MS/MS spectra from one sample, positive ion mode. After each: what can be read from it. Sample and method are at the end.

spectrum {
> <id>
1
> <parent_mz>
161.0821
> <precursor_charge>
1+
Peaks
52.0184 ... 8 [C3H2N+]
54.0340 ... 17 [C3H4N+]
66.0338 ... 10 [C4H4N+ (loss of C4H5N3)]
67.0291 ... 14 [C3H3N2+ (loss of C5H6N2)]
68.0495 ... 45 [C4H6N+ (loss of C4H3N3)]
69.0447 ... 11 [C3H5N2+ (loss of C5H4N2)]
78.0337 ... 6 [C5H4N+ (loss of C3H5N3)]
79.0290 ... 25 [C4H3N2+ (loss of C4H6N2)]
79.0415 ... 4
80.0368 ... 3
80.0493 ... 4
81.0446 ... 4
92.0493 ... 12 [C6H6N+ (loss of C2H3N3)]
93.0446 ... 80 [C5H5N2+ (loss of C3H4N2)]
94.0400 ... 4
94.0525 ... 4
95.0602 ... 21 [C5H7N2+ (loss of C3H2N2)]
96.0443 ... 28
107.0604 ... 6 [C6H7N2+ (loss of C2H2N2)]
108.0556 ... 9 [C5H6N3+ (loss of C3H3N)]
111.0549 ... 9
119.0602 ... 19 [C7H7N2+ (loss of CH2N2)]
120.0555 ... 100 [C6H6N3+ (loss of C2H3N)]
121.0634 ... 27 [C6H7N3+•]
134.0711 ... 18 [C7H8N3+ (loss of HCN)]
136.0502 ... 7
137.0583 ... 4
161.0820 ... 99 [C8H9N4+ (precursor)]
}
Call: Composition C8H9N4+; not identified further. RT = 61 s

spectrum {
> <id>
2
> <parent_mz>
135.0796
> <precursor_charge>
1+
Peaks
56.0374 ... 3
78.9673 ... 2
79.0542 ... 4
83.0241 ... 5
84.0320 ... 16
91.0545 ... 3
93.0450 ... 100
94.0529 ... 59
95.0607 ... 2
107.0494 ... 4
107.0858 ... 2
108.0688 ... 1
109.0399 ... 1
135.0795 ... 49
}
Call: No annotation. RT = 62 s

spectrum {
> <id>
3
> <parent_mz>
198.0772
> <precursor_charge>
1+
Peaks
70.0655 ... 5 [C4H8N+]
79.0545 ... 4 [C6H7+]
81.0701 ... 4 [C6H9+]
82.0653 ... 3 [C5H8N+]
84.0448 ... 3 [C4H6NO+]
84.0809 ... 8 [C5H10N+]
87.0444 ... 4 [C4H7O2+]
106.0654 ... 5 [C7H8N+ (loss of C2H4O4)]
110.0606 ... 5 [C6H8NO+ (loss of C3H4O3)]
110.0716 ... 4
112.0396 ... 6 [C5H6NO2+ (loss of C4H6O2)]
114.0665 ... 3
124.0764 ... 4 [C7H10NO+ (loss of C2H2O3)]
126.0224 ... 3
126.0555 ... 38 [C6H8NO2+ (loss of C3H4O2)]
134.0602 ... 9 [C8H8NO+ (loss of CH2O2 + H2O)]
136.0764 ... 4 [C8H10NO+ (loss of CH2O3)]
137.1077 ... 5
138.0557 ... 4 [C7H8NO2+ (loss of C2H4O2)]
152.0712 ... 29 [C8H10NO2+ (loss of CH2O2)]
152.0826 ... 14
154.0506 ... 3 [C7H8NO3+ (loss of C2H4O)]
162.0553 ... 4 [C9H8NO2+ (loss of 2 H2O)]
170.0457 ... 5 [C7H8NO4+ (loss of C2H4)]
170.0816 ... 3 [C8H12NO3+ (loss of CO)]
180.0655 ... 11 [C9H10NO3+ (loss of H2O)]
192.9212 ... 4
198.0762 ... 100 [C9H12NO4+ (precursor)]
}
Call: Composition C9H12NO4+; not identified further. RT = 64 s

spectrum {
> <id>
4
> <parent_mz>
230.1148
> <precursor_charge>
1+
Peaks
69.0338 ... 2 [C4H5O+]
70.0654 ... 37 [C4H8N+]
71.0494 ... 5 [C4H7O+]
81.0338 ... 6 [C5H5O+]
84.0811 ... 2 [C5H10N+]
86.0602 ... 5 [C4H8NO+]
90.0552 ... 6 [C3H8NO2+]
95.0606 ... 2 [C5H7N2+]
97.0764 ... 2 [C5H9N2+]
98.0603 ... 10 [C5H8NO+]
99.0192 ... 2 [C3H3N2O2+]
113.0713 ... 6 [C5H9N2O+]
114.0666 ... 2 [C4H8N3O+]
115.0870 ... 7 [C5H11N2O+]
126.0556 ... 2 [C6H8NO2+]
139.0872 ... 4 [C7H11N2O+ (loss of C2H5NO3)]
141.0663 ... 4 [C6H9N2O2+ (loss of C3H7NO2)]
159.0771 ... 8 [C6H11N2O3+ (loss of C3H5NO)]
166.0868 ... 2
170.9146 ... 2
184.1088 ... 16 [C8H14N3O2+ (loss of CH2O2)]
188.9250 ... 3
194.0822 ... 5
194.1013 ... 2
206.8911 ... 3
212.0913 ... 2
212.1105 ... 3
230.1146 ... 100 [C9H16N3O4+ (precursor)]
}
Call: Composition C9H16N3O4+; not identified further. RT = 64 s

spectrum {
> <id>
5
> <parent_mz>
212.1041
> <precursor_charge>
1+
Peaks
70.0654 ... 14 [C4H8N+]
82.0654 ... 2
84.0449 ... 2
84.0812 ... 3
87.0444 ... 5 [C4H7O2+]
95.0608 ... 2
96.0809 ... 6 [C6H10N+]
110.0603 ... 2
121.0769 ... 2
124.0765 ... 3 [C7H10NO+ (loss of C2H4N2O2)]
125.0715 ... 12 [C6H9N2O+ (loss of C3H5NO2)]
126.0553 ... 6 [C6H8NO2+ (loss of C3H6N2O)]
138.0561 ... 3
138.1029 ... 13 [C7H12N3+ (loss of C2H2O3)]
140.0349 ... 2
148.0765 ... 2
153.0664 ... 4 [C7H9N2O2+ (loss of C2H5NO)]
166.0511 ... 3 [C8H8NO3+ (loss of CH6N2)]
166.0981 ... 69 [C8H12N3O+ (loss of CH2O2)]
170.9142 ... 7
176.0711 ... 2
184.1088 ... 9 [C8H14N3O2+ (loss of CO)]
188.9250 ... 12
193.9308 ... 7
194.0439 ... 4
194.0802 ... 5
195.0769 ... 8 [C9H11N2O3+ (loss of NH3)]
212.1046 ... 100 [C9H14N3O3+ (precursor)]
}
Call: Composition C9H14N3O3+; not identified further. RT = 64 s

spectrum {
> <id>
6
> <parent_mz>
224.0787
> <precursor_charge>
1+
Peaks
53.0398 ... 2
58.0663 ... 6
60.0819 ... 4
79.0552 ... 12
84.0817 ... 2
86.0974 ... 1
91.0545 ... 8
93.0702 ... 34
95.0494 ... 3
95.0615 ... 2
103.0546 ... 2
105.0458 ... 1
110.0351 ... 3
112.0508 ... 5 [C4H6N3O+]
119.0495 ... 3
121.0651 ... 12
135.0305 ... 5 [C5H3N4O+ (loss of C3H7NO2)]
153.0412 ... 9 [C5H5N4O2+ (loss of C3H5NO)]
155.9754 ... 4
161.0461 ... 3
165.0551 ... 19
177.9573 ... 2
178.0728 ... 100 [C7H8N5O+ (loss of CH2O2)]
179.0570 ... 6 [C7H7N4O2+ (loss of CH3NO)]
200.9725 ... 3
206.0792 ... 1
206.0932 ... 3
224.0774 ... 29 [C8H10N5O3+ (precursor)]
}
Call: Likely formula C8H9N5O3 ([M+H]+, ion C8H10N5O3+). RT = 65 s.
Possible structures for C8H9N5O3 [M+H]+ (probability): 49% 2-[(6-oxo-1,7-dihydropurin-2-yl)amino]propanoic acid, CC(Nc1nc2nc[nH]c2c(=O)[nH]1)C(=O)O; 8% N2-Carboxyethyl-guanine, O=C(O)CCNc1nc2nc[nH]c2c(=O)[nH]1; 43% other

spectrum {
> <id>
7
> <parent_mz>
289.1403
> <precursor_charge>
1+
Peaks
61.0286 ... 5 [C2H5O2+]
70.0654 ... 7 [C4H8N+]
84.0810 ... 16 [C5H10N+]
100.0758 ... 4 [C5H10NO+]
116.0709 ... 3 [C5H10NO2+]
121.0764 ... 4 [C7H9N2+]
131.0608 ... 3 [C8H7N2+]
133.0764 ... 10 [C8H9N2+]
135.0920 ... 4 [C8H11N2+]
145.0765 ... 5 [C9H9N2+]
147.0923 ... 8 [C9H11N2+]
159.0922 ... 4 [C10H11N2+]
161.1080 ... 6 [C10H13N2+]
163.0870 ... 6 [C9H11N2O+]
171.0919 ... 3 [C11H11N2+]
175.0871 ... 18 [C10H11N2O+]
181.0979 ... 3 [C9H13N2O2+]
187.0871 ... 3 [C11H11N2O+]
189.1030 ... 9 [C11H13N2O+]
191.0820 ... 3 [C10H11N2O2+ (loss of C2H10O4)]
193.0975 ... 4 [C10H13N2O2+ (loss of C2H8O4)]
205.0979 ... 3 [C11H13N2O2+ (loss of CH8O4)]
211.1086 ... 3 [C10H15N2O3+ (loss of C2H6O3)]
217.0978 ... 13 [C12H13N2O2+ (loss of H8O4)]
235.1079 ... 8 [C12H15N2O3+ (loss of 3 H2O)]
253.1184 ... 7 [C12H17N2O4+ (loss of 2 H2O)]
271.1297 ... 14 [C12H19N2O5+ (loss of H2O)]
289.1403 ... 100 [C12H21N2O6+ (precursor)]
}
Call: Likely formula C12H20N2O6 ([M+H]+, ion C12H21N2O6+). RT = 65 s

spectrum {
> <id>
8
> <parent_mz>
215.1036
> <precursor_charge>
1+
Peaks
61.0288 ... 8 [C2H5O2+]
67.0547 ... 8 [C5H7+]
70.0654 ... 65 [C4H8N+]
72.0811 ... 7 [C4H10N+]
80.0499 ... 7 [C5H6N+]
81.0702 ... 6 [C6H9+]
84.0813 ... 12 [C5H10N+]
95.0610 ... 6 [C5H7N2+]
95.0859 ... 7 [C7H11+]
106.0656 ... 8 [C7H8N+]
107.0607 ... 15 [C6H7N2+]
110.0605 ... 7 [C6H8NO+]
116.0712 ... 7 [C5H10NO2+ (loss of C4H5NO2)]
121.0766 ... 6 [C7H9N2+ (loss of C2H6O4)]
125.0714 ... 16 [C6H9N2O+ (loss of C3H6O3)]
132.0693 ... 6
133.0765 ... 32 [C8H9N2+ (loss of CH6O4)]
137.0713 ... 30 [C7H9N2O+ (loss of C2H6O3)]
149.0718 ... 10 [C8H9N2O+ (loss of CH6O3)]
151.0875 ... 17 [C8H11N2O+ (loss of CH2O2 + H2O)]
153.0667 ... 6 [C7H9N2O2+ (loss of C2H6O2)]
155.0714 ... 5 [C8H11O3+ (loss of CH4N2O)]
161.0714 ... 29 [C9H9N2O+ (loss of 3 H2O)]
169.0607 ... 17 [C7H9N2O3+ (loss of C2H6O)]
169.1179 ... 8
179.0821 ... 65 [C9H11N2O2+ (loss of 2 H2O)]
197.0932 ... 51 [C9H13N2O3+ (loss of H2O)]
215.1040 ... 100 [C9H15N2O4+ (precursor)]
}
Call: Likely formula C9H14N2O4 ([M+H]+, ion C9H15N2O4+). RT = 66 s

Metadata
Species: Mus musculus
Instrument: Q Exactive
Study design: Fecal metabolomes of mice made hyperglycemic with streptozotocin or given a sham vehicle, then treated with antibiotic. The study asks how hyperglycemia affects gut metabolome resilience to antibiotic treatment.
Method: Q Exactive
Strain: C57BL/6J
Material: feces
Dataset: Hyperglycemic Gut Antibiotic Resilience
